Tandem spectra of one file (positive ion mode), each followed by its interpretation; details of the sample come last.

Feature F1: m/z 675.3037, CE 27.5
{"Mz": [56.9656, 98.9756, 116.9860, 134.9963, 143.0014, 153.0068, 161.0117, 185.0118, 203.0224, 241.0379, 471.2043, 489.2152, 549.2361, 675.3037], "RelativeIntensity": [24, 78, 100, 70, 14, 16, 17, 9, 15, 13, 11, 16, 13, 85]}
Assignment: Unknown.

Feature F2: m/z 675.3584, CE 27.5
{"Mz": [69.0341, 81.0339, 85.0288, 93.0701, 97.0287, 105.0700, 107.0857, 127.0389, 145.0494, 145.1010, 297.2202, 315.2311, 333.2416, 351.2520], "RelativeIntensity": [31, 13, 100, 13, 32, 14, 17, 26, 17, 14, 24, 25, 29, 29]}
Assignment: The ion is C33H55O14+. Class: Steroids and steroid derivatives.
Annotated peaks: m/z 351.2520 C21H35O4+; m/z 333.2416 C21H33O3+; m/z 315.2311 C21H31O2+; m/z 145.1010 C11H13+; m/z 145.0494 C6H9O4+; m/z 127.0389 C6H7O3+; m/z 107.0857 C8H11+; m/z 105.0700 C8H9+; m/z 97.0287 C5H5O2+; m/z 93.0701 C7H9+; m/z 85.0288 C4H5O2+; m/z 81.0339 C5H5O+; m/z 69.0341 C4H5O+

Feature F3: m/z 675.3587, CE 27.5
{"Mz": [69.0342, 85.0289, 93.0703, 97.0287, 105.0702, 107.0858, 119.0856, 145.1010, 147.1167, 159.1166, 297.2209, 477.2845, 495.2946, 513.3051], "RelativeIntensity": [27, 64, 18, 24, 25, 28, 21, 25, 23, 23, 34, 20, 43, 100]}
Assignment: Likely formula C33H54O14 ([M+H]+, ion C33H55O14+). Class: Steroids and steroid derivatives.
Annotated peaks: m/z 513.3051 C27H45O9+; m/z 495.2946 C27H43O8+; m/z 477.2845 C27H41O7+; m/z 297.2209 C21H29O+; m/z 159.1166 C12H15+; m/z 147.1167 C11H15+; m/z 145.1010 C11H13+; m/z 119.0856 C9H11+; m/z 107.0858 C8H11+; m/z 105.0702 C8H9+; m/z 97.0287 C5H5O2+; m/z 93.0703 C7H9+; m/z 85.0289 C4H5O2+; m/z 69.0342 C4H5O+

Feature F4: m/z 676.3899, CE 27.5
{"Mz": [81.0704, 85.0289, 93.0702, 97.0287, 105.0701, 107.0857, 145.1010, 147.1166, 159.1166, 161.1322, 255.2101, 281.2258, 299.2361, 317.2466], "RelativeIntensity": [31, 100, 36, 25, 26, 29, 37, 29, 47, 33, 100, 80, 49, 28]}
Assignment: Likely formula C33H54O13 ([M+NH4]+, ion C33H58NO13+). Class: Steroids and steroid derivatives.
Annotated peaks: m/z 317.2466 C21H33O2+; m/z 281.2258 C21H29+; m/z 255.2101 C19H27+; m/z 161.1322 C12H17+; m/z 159.1166 C12H15+; m/z 147.1166 C11H15+; m/z 145.1010 C11H13+; m/z 107.0857 C8H11+; m/z 105.0701 C8H9+; m/z 97.0287 C5H5O2+; m/z 93.0702 C7H9+; m/z 85.0289 C4H5O2+; m/z 81.0704 C6H9+

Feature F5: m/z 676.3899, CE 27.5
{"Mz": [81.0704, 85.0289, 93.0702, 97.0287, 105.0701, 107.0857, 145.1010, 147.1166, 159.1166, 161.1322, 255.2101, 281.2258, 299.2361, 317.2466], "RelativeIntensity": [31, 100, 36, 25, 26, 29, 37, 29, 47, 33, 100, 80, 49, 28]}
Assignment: Likely formula C33H54O13 ([M+NH4]+, ion C33H58NO13+).
Annotated peaks: m/z 317.2466 C21H33O2+; m/z 281.2258 C21H29+; m/z 255.2101 C19H27+; m/z 161.1322 C12H17+; m/z 159.1166 C12H15+; m/z 147.1166 C11H15+; m/z 145.1010 C11H13+; m/z 107.0857 C8H11+; m/z 105.0701 C8H9+; m/z 97.0287 C5H5O2+; m/z 93.0702 C7H9+; m/z 85.0289 C4H5O2+; m/z 81.0704 C6H9+

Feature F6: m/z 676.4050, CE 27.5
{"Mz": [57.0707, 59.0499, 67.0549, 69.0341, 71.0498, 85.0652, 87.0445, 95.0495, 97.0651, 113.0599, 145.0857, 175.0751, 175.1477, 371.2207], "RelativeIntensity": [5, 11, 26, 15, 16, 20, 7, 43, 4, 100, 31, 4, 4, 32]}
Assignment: Likely formula C37H54O10 ([M+NH4]+, ion C37H58NO10+).
Candidates for C37H54O10 [M+NH4]+, with the chance of each: COC1CC(OC2C(C)OC(OC3CCC4(C)C(CCC56OC57CC=C(C5=CC(=O)OC5)C7(C)CCC46)C3)CC2OC)OC(C)C1O 0.48; none of these 0.52
Annotated peaks: m/z 371.2207 C23H31O4+; m/z 175.0751 C11H11O2+; m/z 145.0857 C7H13O3+; m/z 113.0599 C6H9O2+; m/z 97.0651 C6H9O+; m/z 95.0495 C6H7O+; m/z 87.0445 C4H7O2+; m/z 85.0652 C5H9O+; m/z 71.0498 C4H7O+; m/z 69.0341 C4H5O+; m/z 67.0549 C5H7+; m/z 59.0499 C3H7O+; m/z 57.0707 C4H9+

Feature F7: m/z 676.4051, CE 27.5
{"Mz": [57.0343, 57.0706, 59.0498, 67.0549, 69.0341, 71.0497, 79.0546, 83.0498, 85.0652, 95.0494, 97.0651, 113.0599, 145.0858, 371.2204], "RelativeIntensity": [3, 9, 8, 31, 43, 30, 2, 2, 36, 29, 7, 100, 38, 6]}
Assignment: Likely formula C37H54O10 ([M+NH4]+, ion C37H58NO10+).
Candidates for C37H54O10 [M+NH4]+, with the chance of each: COC1CC(OC2C(C)OC(OC3CCC4(C)C(CCC56OC57CC=C(C5=CC(=O)OC5)C7(C)CCC46)C3)CC2OC)OC(C)C1O 0.48; none of these 0.52
Annotated peaks: m/z 145.0858 C7H13O3+; m/z 113.0599 C6H9O2+; m/z 97.0651 C6H9O+; m/z 95.0494 C6H7O+; m/z 85.0652 C5H9O+; m/z 71.0497 C4H7O+; m/z 69.0341 C4H5O+; m/z 67.0549 C5H7+; m/z 59.0498 C3H7O+; m/z 57.0706 C4H9+

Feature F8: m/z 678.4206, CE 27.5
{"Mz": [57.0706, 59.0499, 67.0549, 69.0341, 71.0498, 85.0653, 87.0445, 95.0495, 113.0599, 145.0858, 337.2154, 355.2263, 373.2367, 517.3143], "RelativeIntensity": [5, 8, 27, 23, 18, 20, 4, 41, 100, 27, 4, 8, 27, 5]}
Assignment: Likely formula C37H56O10 ([M+NH4]+, ion C37H60NO10+). Class: Steroids and steroid derivatives.
Annotated peaks: m/z 373.2367 C23H33O4+; m/z 355.2263 C23H31O3+; m/z 337.2154 C23H29O2+; m/z 145.0858 C7H13O3+; m/z 113.0599 C6H9O2+; m/z 95.0495 C6H7O+; m/z 87.0445 C4H7O2+; m/z 85.0653 C5H9O+; m/z 71.0498 C4H7O+; m/z 69.0341 C4H5O+; m/z 67.0549 C5H7+; m/z 59.0499 C3H7O+; m/z 57.0706 C4H9+

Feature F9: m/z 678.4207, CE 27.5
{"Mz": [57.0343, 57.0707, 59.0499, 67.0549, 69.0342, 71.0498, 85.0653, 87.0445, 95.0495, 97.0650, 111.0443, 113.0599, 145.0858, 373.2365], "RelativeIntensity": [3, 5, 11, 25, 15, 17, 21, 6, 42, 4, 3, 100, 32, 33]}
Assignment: Likely formula C37H56O10 ([M+NH4]+, ion C37H60NO10+). Class: Steroids and steroid derivatives.
Annotated peaks: m/z 373.2365 C23H33O4+; m/z 145.0858 C7H13O3+; m/z 113.0599 C6H9O2+; m/z 97.0650 C6H9O+; m/z 95.0495 C6H7O+; m/z 87.0445 C4H7O2+; m/z 85.0653 C5H9O+; m/z 71.0498 C4H7O+; m/z 69.0342 C4H5O+; m/z 67.0549 C5H7+; m/z 59.0499 C3H7O+; m/z 57.0707 C4H9+

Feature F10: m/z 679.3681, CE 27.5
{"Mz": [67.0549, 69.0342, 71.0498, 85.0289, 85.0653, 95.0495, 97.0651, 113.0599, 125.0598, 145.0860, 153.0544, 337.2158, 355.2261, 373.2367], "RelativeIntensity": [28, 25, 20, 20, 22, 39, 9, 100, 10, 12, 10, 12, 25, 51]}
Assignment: Likely formula C36H54O12 ([M+H]+, ion C36H55O12+).
Candidates for C36H54O12 [M+H]+, with the chance of each: COC1CC(OC2CCC3(C)C(CCC45CCC(C6=CC(=O)OC6)C(C)(CCC43)C5=O)C2)OC(C)C1OC1OC(CO)C(O)C(O)C1O 0.13; none of these 0.87
Annotated peaks: m/z 373.2367 C23H33O4+; m/z 355.2261 C23H31O3+; m/z 337.2158 C23H29O2+; m/z 153.0544 C8H9O3+; m/z 145.0860 C7H13O3+; m/z 125.0598 C7H9O2+; m/z 113.0599 C6H9O2+; m/z 97.0651 C6H9O+; m/z 95.0495 C6H7O+; m/z 85.0653 C5H9O+; m/z 85.0289 C4H5O2+; m/z 71.0498 C4H7O+; m/z 69.0342 C4H5O+; m/z 67.0549 C5H7+

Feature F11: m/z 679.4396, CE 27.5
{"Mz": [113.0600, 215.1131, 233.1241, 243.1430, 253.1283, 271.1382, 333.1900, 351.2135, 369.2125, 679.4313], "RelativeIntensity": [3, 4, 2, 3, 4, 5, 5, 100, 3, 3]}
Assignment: No annotation.

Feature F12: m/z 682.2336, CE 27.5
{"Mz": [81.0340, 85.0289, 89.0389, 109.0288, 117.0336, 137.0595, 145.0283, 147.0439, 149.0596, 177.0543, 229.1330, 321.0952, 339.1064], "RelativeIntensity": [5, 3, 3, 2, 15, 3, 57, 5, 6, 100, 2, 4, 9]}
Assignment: Likely formula C31H36O16 ([M+NH4]+, ion C31H40NO16+). Class: Cinnamic acids and derivatives.
Candidates for C31H36O16 [M+NH4]+, with the chance of each: COc1cc(C=CC(=O)OCC2(O)COC(OCC3OC(Oc4cc(O)c5c(c4)CC(C)OC5=O)C(O)C(O)C3O)C2O)ccc1O (in silico) 0.11; none of these 0.89
Annotated peaks: m/z 177.0543 C10H9O3+; m/z 149.0596 C9H9O2+; m/z 147.0439 C9H7O2+; m/z 145.0283 C9H5O2+; m/z 117.0336 C8H5O+; m/z 81.0340 C5H5O+

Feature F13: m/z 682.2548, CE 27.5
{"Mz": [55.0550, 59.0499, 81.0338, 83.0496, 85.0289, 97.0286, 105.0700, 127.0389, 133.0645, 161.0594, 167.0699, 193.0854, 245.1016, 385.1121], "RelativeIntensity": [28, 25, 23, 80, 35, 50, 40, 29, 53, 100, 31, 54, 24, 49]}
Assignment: Likely formula C28H40O18 ([M+NH4]+, ion C28H44NO18+).
Annotated peaks: m/z 385.1121 C17H21O10+; m/z 245.1016 C11H17O6+; m/z 193.0854 C11H13O3+; m/z 167.0699 C9H11O3+; m/z 161.0594 C10H9O2+; m/z 133.0645 C9H9O+; m/z 127.0389 C6H7O3+; m/z 105.0700 C8H9+; m/z 97.0286 C5H5O2+; m/z 85.0289 C4H5O2+; m/z 83.0496 C5H7O+; m/z 81.0338 C5H5O+; m/z 59.0499 C3H7O+; m/z 55.0550 C4H7+

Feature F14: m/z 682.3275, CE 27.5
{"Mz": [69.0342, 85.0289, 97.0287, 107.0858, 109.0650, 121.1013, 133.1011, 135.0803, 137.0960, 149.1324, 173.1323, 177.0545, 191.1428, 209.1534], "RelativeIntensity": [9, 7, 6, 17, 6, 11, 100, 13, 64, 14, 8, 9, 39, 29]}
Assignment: Likely formula C30H48O16 ([M+NH4]+, ion C30H52NO16+).
Annotated peaks: m/z 209.1534 C13H21O2+; m/z 191.1428 C13H19O+; m/z 177.0545 C10H9O3+; m/z 173.1323 C13H17+; m/z 149.1324 C11H17+; m/z 137.0960 C9H13O+; m/z 135.0803 C9H11O+; m/z 133.1011 C10H13+; m/z 121.1013 C9H13+; m/z 109.0650 C7H9O+; m/z 107.0858 C8H11+; m/z 97.0287 C5H5O2+; m/z 85.0289 C4H5O2+; m/z 69.0342 C4H5O+

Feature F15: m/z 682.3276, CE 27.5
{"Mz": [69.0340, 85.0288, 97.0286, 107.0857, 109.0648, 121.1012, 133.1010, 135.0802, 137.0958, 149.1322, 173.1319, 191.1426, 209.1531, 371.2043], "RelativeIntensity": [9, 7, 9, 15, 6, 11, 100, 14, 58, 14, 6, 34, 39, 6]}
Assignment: Likely formula C30H48O16 ([M+NH4]+, ion C30H52NO16+).
Annotated peaks: m/z 209.1531 C13H21O2+; m/z 191.1426 C13H19O+; m/z 173.1319 C13H17+; m/z 149.1322 C11H17+; m/z 137.0958 C9H13O+; m/z 135.0802 C9H11O+; m/z 133.1010 C10H13+; m/z 121.1012 C9H13+; m/z 109.0648 C7H9O+; m/z 107.0857 C8H11+; m/z 97.0286 C5H5O2+; m/z 85.0288 C4H5O2+; m/z 69.0340 C4H5O+

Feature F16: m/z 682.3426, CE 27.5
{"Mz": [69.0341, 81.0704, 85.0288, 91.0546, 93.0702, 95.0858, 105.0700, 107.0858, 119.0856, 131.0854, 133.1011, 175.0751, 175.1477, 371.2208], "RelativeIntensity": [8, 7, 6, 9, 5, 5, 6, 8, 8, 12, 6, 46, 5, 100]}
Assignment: Likely formula C34H48O13 ([M+NH4]+, ion C34H52NO13+). Class: Steroids and steroid derivatives.
Annotated peaks: m/z 371.2208 C23H31O4+; m/z 175.1477 C13H19+; m/z 175.0751 C11H11O2+; m/z 133.1011 C10H13+; m/z 131.0854 C10H11+; m/z 119.0856 C9H11+; m/z 107.0858 C8H11+; m/z 105.0700 C8H9+; m/z 95.0858 C7H11+; m/z 93.0702 C7H9+; m/z 91.0546 C7H7+; m/z 85.0288 C4H5O2+; m/z 81.0704 C6H9+; m/z 69.0341 C4H5O+

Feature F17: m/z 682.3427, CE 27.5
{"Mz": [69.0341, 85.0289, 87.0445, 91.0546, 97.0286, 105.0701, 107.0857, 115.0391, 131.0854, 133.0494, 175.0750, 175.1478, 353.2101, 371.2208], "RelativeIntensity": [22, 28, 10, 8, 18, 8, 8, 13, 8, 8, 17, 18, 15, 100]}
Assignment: Likely formula C34H48O13 ([M+NH4]+, ion C34H52NO13+). Class: Steroids and steroid derivatives.
Annotated peaks: m/z 371.2208 C23H31O4+; m/z 175.1478 C13H19+; m/z 175.0750 C11H11O2+; m/z 133.0494 C5H9O4+; m/z 131.0854 C10H11+; m/z 115.0391 C5H7O3+; m/z 107.0857 C8H11+; m/z 105.0701 C8H9+; m/z 97.0286 C5H5O2+; m/z 91.0546 C7H7+; m/z 87.0445 C4H7O2+; m/z 85.0289 C4H5O2+; m/z 69.0341 C4H5O+

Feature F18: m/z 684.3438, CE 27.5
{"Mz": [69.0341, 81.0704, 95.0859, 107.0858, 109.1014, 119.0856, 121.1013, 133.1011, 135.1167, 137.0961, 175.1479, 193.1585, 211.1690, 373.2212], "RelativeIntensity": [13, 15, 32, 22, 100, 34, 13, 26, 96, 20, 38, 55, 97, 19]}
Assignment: Likely formula C30H50O16 ([M+NH4]+, ion C30H54NO16+).
Annotated peaks: m/z 373.2212 C19H33O7+; m/z 211.1690 C13H23O2+; m/z 193.1585 C13H21O+; m/z 175.1479 C13H19+; m/z 137.0961 C9H13O+; m/z 135.1167 C10H15+; m/z 133.1011 C10H13+; m/z 121.1013 C9H13+; m/z 119.0856 C9H11+; m/z 109.1014 C8H13+; m/z 107.0858 C8H11+; m/z 95.0859 C7H11+; m/z 81.0704 C6H9+; m/z 69.0341 C4H5O+

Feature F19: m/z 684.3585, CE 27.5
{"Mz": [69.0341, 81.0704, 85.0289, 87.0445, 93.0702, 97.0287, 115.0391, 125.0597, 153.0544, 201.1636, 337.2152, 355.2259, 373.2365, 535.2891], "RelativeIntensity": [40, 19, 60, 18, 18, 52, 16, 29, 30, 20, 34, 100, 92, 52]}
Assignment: Level 3: related to the [M+NH4]+ ion of Xysmalorin, CC12CCC(OC3OC(CO)C(O)C(O)C3OC3OC(CO)C(O)C(O)C3O)CC1=CCC1C2CCC2(C)C(C3=CC(=O)OC3)CCC12O, with -CH2O (-30.0106 Da). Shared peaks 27, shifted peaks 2. Likely C34H50O13, observed as [M+NH4]+. The scaffold is a hypothesis.
Annotated peaks: m/z 373.2365 C23H33O4+; m/z 355.2259 C23H31O3+; m/z 201.1636 C15H21+; m/z 153.0544 C8H9O3+; m/z 125.0597 C7H9O2+; m/z 115.0391 C5H7O3+; m/z 97.0287 C5H5O2+; m/z 93.0702 C7H9+; m/z 85.0289 C4H5O2+; m/z 81.0704 C6H9+; m/z 69.0341 C4H5O+

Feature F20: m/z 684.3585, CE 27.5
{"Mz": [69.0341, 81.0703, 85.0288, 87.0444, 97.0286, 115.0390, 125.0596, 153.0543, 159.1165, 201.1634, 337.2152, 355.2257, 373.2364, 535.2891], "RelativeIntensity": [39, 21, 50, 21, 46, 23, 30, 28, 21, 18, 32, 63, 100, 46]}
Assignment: Likely formula C34H50O13 ([M+NH4]+, ion C34H54NO13+).
Annotated peaks: m/z 535.2891 C29H43O9+; m/z 373.2364 C23H33O4+; m/z 201.1634 C15H21+; m/z 159.1165 C12H15+; m/z 153.0543 C8H9O3+; m/z 125.0596 C7H9O2+; m/z 115.0390 C5H7O3+; m/z 97.0286 C5H5O2+; m/z 87.0444 C4H7O2+; m/z 85.0288 C4H5O2+; m/z 81.0703 C6H9+; m/z 69.0341 C4H5O+

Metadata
Source given for the study: Crataegus pinnatifida
MS platform: Q Exactive
Title: Reference metabolome of Crataegus pinnatifida, several tissues, redundant spectra removed
